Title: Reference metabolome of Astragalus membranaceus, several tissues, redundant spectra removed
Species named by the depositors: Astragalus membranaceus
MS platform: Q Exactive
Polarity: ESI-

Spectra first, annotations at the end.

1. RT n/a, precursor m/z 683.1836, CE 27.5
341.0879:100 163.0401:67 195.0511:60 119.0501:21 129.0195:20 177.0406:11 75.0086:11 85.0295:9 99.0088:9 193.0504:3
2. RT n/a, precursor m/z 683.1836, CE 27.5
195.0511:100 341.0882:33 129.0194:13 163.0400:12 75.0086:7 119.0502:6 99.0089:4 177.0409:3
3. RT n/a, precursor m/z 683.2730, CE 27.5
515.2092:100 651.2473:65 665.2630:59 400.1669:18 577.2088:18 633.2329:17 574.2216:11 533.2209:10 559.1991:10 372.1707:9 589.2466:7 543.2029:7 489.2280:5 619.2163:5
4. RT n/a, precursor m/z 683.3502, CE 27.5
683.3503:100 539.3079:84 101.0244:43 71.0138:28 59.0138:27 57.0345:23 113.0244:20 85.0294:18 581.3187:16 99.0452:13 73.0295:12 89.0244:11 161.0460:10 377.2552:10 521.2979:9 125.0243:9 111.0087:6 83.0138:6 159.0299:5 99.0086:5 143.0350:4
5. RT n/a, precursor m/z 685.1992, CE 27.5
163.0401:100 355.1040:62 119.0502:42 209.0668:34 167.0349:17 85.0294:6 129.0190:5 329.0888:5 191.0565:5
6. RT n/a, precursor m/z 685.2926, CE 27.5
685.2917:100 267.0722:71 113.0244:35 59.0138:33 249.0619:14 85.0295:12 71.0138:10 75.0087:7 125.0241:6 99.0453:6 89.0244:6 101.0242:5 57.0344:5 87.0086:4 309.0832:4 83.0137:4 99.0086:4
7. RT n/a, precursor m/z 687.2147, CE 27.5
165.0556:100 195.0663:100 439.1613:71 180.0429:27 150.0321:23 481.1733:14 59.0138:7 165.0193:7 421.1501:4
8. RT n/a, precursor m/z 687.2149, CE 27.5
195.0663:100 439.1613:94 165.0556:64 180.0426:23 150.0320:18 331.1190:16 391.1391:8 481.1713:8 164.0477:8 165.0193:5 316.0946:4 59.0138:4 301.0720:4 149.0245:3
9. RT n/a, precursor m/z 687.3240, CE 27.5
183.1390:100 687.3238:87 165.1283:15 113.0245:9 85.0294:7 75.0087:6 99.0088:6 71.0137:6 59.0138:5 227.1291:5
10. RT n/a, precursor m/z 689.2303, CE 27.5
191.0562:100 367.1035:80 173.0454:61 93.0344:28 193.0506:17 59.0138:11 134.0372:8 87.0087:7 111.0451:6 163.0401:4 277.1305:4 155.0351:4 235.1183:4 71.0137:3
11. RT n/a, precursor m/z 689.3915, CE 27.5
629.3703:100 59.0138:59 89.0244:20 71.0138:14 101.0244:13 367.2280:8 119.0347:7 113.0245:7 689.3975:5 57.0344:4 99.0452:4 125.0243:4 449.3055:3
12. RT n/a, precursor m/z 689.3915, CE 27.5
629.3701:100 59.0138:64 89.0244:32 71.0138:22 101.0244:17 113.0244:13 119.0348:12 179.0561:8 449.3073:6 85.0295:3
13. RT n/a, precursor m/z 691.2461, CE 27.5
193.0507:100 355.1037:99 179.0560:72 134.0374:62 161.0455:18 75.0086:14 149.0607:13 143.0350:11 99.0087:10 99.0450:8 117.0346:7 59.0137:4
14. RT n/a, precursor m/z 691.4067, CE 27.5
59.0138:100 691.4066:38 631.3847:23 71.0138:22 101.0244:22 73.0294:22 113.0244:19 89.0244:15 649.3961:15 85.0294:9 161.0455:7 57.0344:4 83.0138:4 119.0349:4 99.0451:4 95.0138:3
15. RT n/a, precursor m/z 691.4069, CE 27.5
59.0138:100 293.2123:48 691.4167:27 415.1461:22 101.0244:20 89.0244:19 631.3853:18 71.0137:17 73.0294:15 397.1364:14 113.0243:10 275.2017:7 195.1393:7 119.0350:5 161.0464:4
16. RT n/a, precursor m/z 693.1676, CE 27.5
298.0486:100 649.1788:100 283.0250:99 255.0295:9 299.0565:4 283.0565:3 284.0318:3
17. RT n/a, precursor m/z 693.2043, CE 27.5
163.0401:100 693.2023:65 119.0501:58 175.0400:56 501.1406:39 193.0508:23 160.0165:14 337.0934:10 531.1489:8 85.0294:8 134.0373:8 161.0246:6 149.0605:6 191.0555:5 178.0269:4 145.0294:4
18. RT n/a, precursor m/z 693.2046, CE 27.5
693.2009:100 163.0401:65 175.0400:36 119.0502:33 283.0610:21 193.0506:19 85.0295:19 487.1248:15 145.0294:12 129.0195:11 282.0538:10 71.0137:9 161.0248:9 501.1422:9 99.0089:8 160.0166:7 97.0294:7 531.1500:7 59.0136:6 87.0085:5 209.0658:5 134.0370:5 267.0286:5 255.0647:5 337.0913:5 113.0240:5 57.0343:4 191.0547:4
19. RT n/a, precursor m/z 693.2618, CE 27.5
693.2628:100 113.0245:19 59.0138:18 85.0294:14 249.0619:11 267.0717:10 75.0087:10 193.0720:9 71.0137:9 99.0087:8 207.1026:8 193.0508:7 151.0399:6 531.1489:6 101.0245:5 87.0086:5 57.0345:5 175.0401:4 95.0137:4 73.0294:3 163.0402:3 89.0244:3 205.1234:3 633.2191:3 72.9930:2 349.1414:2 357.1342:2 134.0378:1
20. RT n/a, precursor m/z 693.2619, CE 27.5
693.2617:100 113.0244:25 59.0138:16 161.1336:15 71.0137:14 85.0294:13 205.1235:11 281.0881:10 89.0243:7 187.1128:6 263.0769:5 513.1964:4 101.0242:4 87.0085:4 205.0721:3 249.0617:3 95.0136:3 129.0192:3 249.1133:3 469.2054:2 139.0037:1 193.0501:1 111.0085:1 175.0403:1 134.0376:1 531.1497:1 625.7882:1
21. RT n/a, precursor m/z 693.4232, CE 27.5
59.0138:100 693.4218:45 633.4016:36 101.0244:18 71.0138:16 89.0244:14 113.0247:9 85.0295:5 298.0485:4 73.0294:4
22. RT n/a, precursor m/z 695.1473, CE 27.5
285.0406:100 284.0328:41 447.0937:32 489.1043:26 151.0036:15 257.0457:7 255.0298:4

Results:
1 (683.1836): The ion is C30H35O18-.
Assigned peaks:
m/z 75.0086 C2H3O3-
m/z 85.0295 C4H5O2-
m/z 99.0088 C4H3O3-
m/z 119.0501 C8H7O-
m/z 129.0195 C5H5O4-
m/z 163.0401 C9H7O3-
m/z 177.0406 C6H9O6-
m/z 195.0511 C6H11O7-
m/z 341.0879 C15H17O9-
2 (683.1836): The ion is C30H35O18-.
Assigned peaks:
m/z 75.0086 C2H3O3-
m/z 119.0502 C8H7O-
m/z 129.0194 C5H5O4-
m/z 163.0400 C9H7O3-
m/z 195.0511 C6H11O7-
m/z 341.0882 C15H17O9-
3 (683.2730): Best formula C34H41FN4O10 as [M-H]-; not identified further.
Assigned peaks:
m/z 400.1669 C24H22N3O3-
m/z 633.2329 C33H35N3O10-•
m/z 651.2473 C33H36FN4O9- loss of CH4O
m/z 665.2630 C34H38FN4O9- loss of H2O
4 (683.3502): Best ion formula, uncertain: C31H55O16-.
Assigned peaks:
m/z 57.0345 C3H5O-
m/z 59.0138 C2H3O2-
m/z 71.0138 C3H3O2-
m/z 73.0295 C3H5O2-
m/z 83.0138 C4H3O2-
m/z 85.0294 C4H5O2-
m/z 89.0244 C3H5O3-
m/z 99.0086 C4H3O3-
m/z 99.0452 C5H7O2-
m/z 101.0244 C4H5O3-
m/z 111.0087 C5H3O3-
m/z 113.0244 C5H5O3-
m/z 125.0243 C6H5O3-
m/z 143.0350 C6H7O4-
m/z 159.0299 C6H7O5-
m/z 161.0460 C6H9O5-
m/z 377.2552 C19H37O7-
m/z 521.2979 C25H45O11- loss of C6H10O5
m/z 539.3079 C25H47O12- loss of C6H8O4
m/z 581.3187 C27H49O13- loss of C4H6O3
m/z 683.3503 precursor
5 (685.1992): Best ion formula, uncertain: C30H37O18-.
Assigned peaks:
m/z 85.0294 C4H5O2-
m/z 119.0502 C8H7O-
m/z 129.0190 C5H5O4-
m/z 163.0401 C9H7O3-
m/z 167.0349 C8H7O4-
m/z 191.0565 C7H11O6-
m/z 209.0668 C7H13O7-
m/z 329.0888 C14H17O9-
m/z 355.1040 C16H19O9-
6 (685.2926): Best ion formula, uncertain: C29H49O18-.
Assigned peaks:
m/z 57.0344 C3H5O-
m/z 59.0138 C2H3O2-
m/z 71.0138 C3H3O2-
m/z 75.0087 C2H3O3-
m/z 83.0137 C4H3O2-
m/z 85.0295 C4H5O2-
m/z 87.0086 C3H3O3-
m/z 89.0244 C3H5O3-
m/z 99.0086 C4H3O3-
m/z 99.0453 C5H7O2-
m/z 101.0242 C4H5O3-
m/z 113.0244 C5H5O3-
m/z 125.0241 C6H5O3-
m/z 249.0619 C9H13O8-
m/z 267.0722 C9H15O9-
m/z 309.0832 C11H17O10-
m/z 685.2917 precursor
7 (687.2147): The ion is C30H39O18-.
Assigned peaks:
m/z 59.0138 C2H3O2-
m/z 150.0321 C8H6O3-•
m/z 165.0193 C8H5O4-
m/z 165.0556 C9H9O3-
m/z 180.0429 C9H8O4-•
m/z 195.0663 C10H11O4-
m/z 439.1613 C21H27O10-
m/z 481.1733 C23H29O11-
8 (687.2149): The ion is C30H39O18-.
Assigned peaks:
m/z 150.0320 C8H6O3-•
m/z 165.0193 C8H5O4-
m/z 165.0556 C9H9O3-
m/z 180.0426 C9H8O4-•
m/z 195.0663 C10H11O4-
m/z 331.1190 C18H19O6-
m/z 391.1391 C20H23O8-
m/z 439.1613 C21H27O10-
m/z 481.1713 C23H29O11-
9 (687.3240): Likely formula C33H52O15 ([M-H]-, ion C33H51O15-).
Assigned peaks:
m/z 59.0138 C2H3O2-
m/z 71.0137 C3H3O2-
m/z 75.0087 C2H3O3-
m/z 85.0294 C4H5O2-
m/z 99.0088 C4H3O3-
m/z 113.0245 C5H5O3-
m/z 165.1283 C11H17O-
m/z 183.1390 C11H19O2-
m/z 227.1291 C12H19O4-
m/z 687.3238 precursor
10 (689.2303): Precursor ion composition C30H41O18-; no structure assigned.
Assigned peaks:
m/z 59.0138 C2H3O2-
m/z 87.0087 C3H3O3-
m/z 93.0344 C6H5O-
m/z 111.0451 C6H7O2-
m/z 163.0401 C9H7O3-
m/z 173.0454 C7H9O5-
m/z 191.0562 C7H11O6-
m/z 193.0506 C10H9O4-
m/z 277.1305 C12H21O7-
m/z 367.1035 C17H19O9-
11 (689.3915): The ion is C38H57O11-.
Assigned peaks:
m/z 57.0344 C3H5O-
m/z 59.0138 C2H3O2-
m/z 71.0138 C3H3O2-
m/z 89.0244 C3H5O3-
m/z 99.0452 C5H7O2-
m/z 101.0244 C4H5O3-
m/z 113.0245 C5H5O3-
m/z 119.0347 C4H7O4-
m/z 367.2280 C24H31O3-
m/z 629.3703 C36H53O9- loss of C2H4O2
m/z 689.3975 precursor
12 (689.3915): The ion is C38H57O11-.
Assigned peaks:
m/z 59.0138 C2H3O2-
m/z 71.0138 C3H3O2-
m/z 89.0244 C3H5O3-
m/z 101.0244 C4H5O3-
m/z 113.0244 C5H5O3-
m/z 119.0348 C4H7O4-
m/z 179.0561 C6H11O6-
m/z 449.3073 C30H41O3-
m/z 629.3701 C36H53O9- loss of C2H4O2
13 (691.2461): Best ion formula, uncertain: C30H43O18-.
Assigned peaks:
m/z 59.0137 C2H3O2-
m/z 75.0086 C2H3O3-
m/z 99.0087 C4H3O3-
m/z 99.0450 C5H7O2-
m/z 117.0346 C8H5O-
m/z 134.0374 C8H6O2-•
m/z 143.0350 C6H7O4-
m/z 149.0607 C9H9O2-
m/z 161.0455 C6H9O5-
m/z 179.0560 C6H11O6-
m/z 193.0507 C10H9O4-
m/z 355.1037 C16H19O9-
14 (691.4067): The ion is C38H59O11-.
Assigned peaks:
m/z 57.0344 C3H5O-
m/z 59.0138 C2H3O2-
m/z 71.0138 C3H3O2-
m/z 73.0294 C3H5O2-
m/z 83.0138 C4H3O2-
m/z 85.0294 C4H5O2-
m/z 89.0244 C3H5O3-
m/z 99.0451 C5H7O2-
m/z 101.0244 C4H5O3-
m/z 113.0244 C5H5O3-
m/z 119.0349 C4H7O4-
m/z 161.0455 C6H9O5-
m/z 631.3847 C36H55O9- loss of C2H4O2
m/z 649.3961 C36H57O10- loss of C2H2O
m/z 691.4066 precursor
15 (691.4069): The ion is C38H59O11-.
Assigned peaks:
m/z 59.0138 C2H3O2-
m/z 71.0137 C3H3O2-
m/z 73.0294 C3H5O2-
m/z 89.0244 C3H5O3-
m/z 101.0244 C4H5O3-
m/z 113.0243 C5H5O3-
m/z 119.0350 C4H7O4-
m/z 161.0464 C6H9O5-
m/z 195.1393 C12H19O2-
m/z 275.2017 C18H27O2-
m/z 293.2123 C18H29O3-
m/z 631.3853 C36H55O9- loss of C2H4O2
16 (693.1676): Likely formula C31H34O18 ([M-H]-, ion C31H33O18-).
Assigned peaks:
m/z 298.0486 C16H10O6-•
m/z 649.1788 C30H33O16- loss of CO2
Structure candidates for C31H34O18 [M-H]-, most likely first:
COc1cc(O)c2c(=O)c(OC3OC(COC(=O)CC(=O)O)C(O)C(O)C3OC3OC(C)C(O)C(O)C3O)c(-c3ccc(O)cc3)oc2c1 (in silico): 9%
COc1ccc(-c2oc3cc(O)cc(O)c3c(=O)c2OC2OC(COC(=O)CC(=O)O)C(O)C(O)C2OC2OC(C)C(O)C(O)C2O)cc1 (in silico): 5%
none of these: 86%
17 (693.2043): Likely formula C32H38O17 ([M-H]-, ion C32H37O17-).
Assigned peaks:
m/z 85.0294 C4H5O2-
m/z 119.0501 C8H7O-
m/z 149.0605 C9H9O2-
m/z 161.0246 C9H5O3-
m/z 163.0401 C9H7O3-
m/z 175.0400 C10H7O3-
m/z 191.0555 C7H11O6-
m/z 193.0508 C10H9O4-
m/z 337.0934 C16H17O8-
m/z 501.1406 C25H25O11- loss of C7H12O6
m/z 693.2023 precursor
18 (693.2046): Likely formula C32H38O17 ([M-H]-, ion C32H37O17-).
Assigned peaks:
m/z 57.0343 C3H5O-
m/z 59.0136 C2H3O2-
m/z 71.0137 C3H3O2-
m/z 85.0295 C4H5O2-
m/z 87.0085 C3H3O3-
m/z 97.0294 C5H5O2-
m/z 99.0089 C4H3O3-
m/z 113.0240 C5H5O3-
m/z 119.0502 C8H7O-
m/z 129.0195 C5H5O4-
m/z 145.0294 C9H5O2-
m/z 161.0248 C9H5O3-
m/z 163.0401 C9H7O3-
m/z 175.0400 C10H7O3-
m/z 193.0506 C10H9O4-
m/z 282.0538 C16H10O5-•
m/z 283.0610 C16H11O5-
m/z 487.1248 C24H23O11-
m/z 501.1422 C25H25O11- loss of C7H12O6
m/z 531.1500 C26H27O12- loss of C6H10O5
m/z 693.2009 precursor
19 (693.2618): Level 4: C30H45O18-.
Assigned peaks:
m/z 57.0345 C3H5O-
m/z 59.0138 C2H3O2-
m/z 71.0137 C3H3O2-
m/z 72.9930 C2HO3-
m/z 73.0294 C3H5O2-
m/z 75.0087 C2H3O3-
m/z 85.0294 C4H5O2-
m/z 87.0086 C3H3O3-
m/z 89.0244 C3H5O3-
m/z 95.0137 C5H3O2-
m/z 99.0087 C4H3O3-
m/z 101.0245 C4H5O3-
m/z 113.0245 C5H5O3-
m/z 151.0399 C8H7O3-
m/z 163.0402 C9H7O3-
m/z 175.0401 C10H7O3-
m/z 193.0508 C10H9O4-
m/z 193.0720 C7H13O6-
m/z 205.1234 C13H17O2-
m/z 207.1026 C12H15O3-
m/z 249.0619 C9H13O8-
m/z 267.0717 C9H15O9-
m/z 357.1342 C20H21O6-
m/z 693.2628 precursor
20 (693.2619): Best ion formula, uncertain: C30H45O18-.
Assigned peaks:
m/z 59.0138 C2H3O2-
m/z 71.0137 C3H3O2-
m/z 85.0294 C4H5O2-
m/z 87.0085 C3H3O3-
m/z 89.0243 C3H5O3-
m/z 95.0136 C5H3O2-
m/z 101.0242 C4H5O3-
m/z 113.0244 C5H5O3-
m/z 129.0192 C5H5O4-
m/z 161.1336 C12H17-
m/z 187.1128 C13H15O-
m/z 193.0501 C10H9O4-
m/z 205.0721 C8H13O6-
m/z 205.1235 C13H17O2-
m/z 249.0617 C9H13O8-
m/z 249.1133 C14H17O4-
m/z 263.0769 C10H15O8-
m/z 281.0881 C10H17O9-
m/z 693.2617 precursor
21 (693.4232): The ion is C38H61O11-.
Assigned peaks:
m/z 59.0138 C2H3O2-
m/z 71.0138 C3H3O2-
m/z 85.0295 C4H5O2-
m/z 89.0244 C3H5O3-
m/z 101.0244 C4H5O3-
m/z 113.0247 C5H5O3-
m/z 633.4016 C36H57O9- loss of C2H4O2
m/z 693.4218 precursor
22 (695.1473): Kaempferol 3-(6''-malonylglucoside)-7-glucoside, O=C(O)CC(=O)OCC1OC(Oc2c(-c3ccc(O)cc3)oc3cc(OC4OC(CO)C(O)C(O)C4O)cc(O)c3c2=O)C(O)C(O)C1O or a close isomer (C30H32O19, [M-H]-).
Assigned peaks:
m/z 257.0457 C14H9O5-
m/z 284.0328 C15H8O6-•
m/z 285.0406 C15H9O6-
m/z 447.0937 C21H19O11-
m/z 489.1043 C23H21O12-
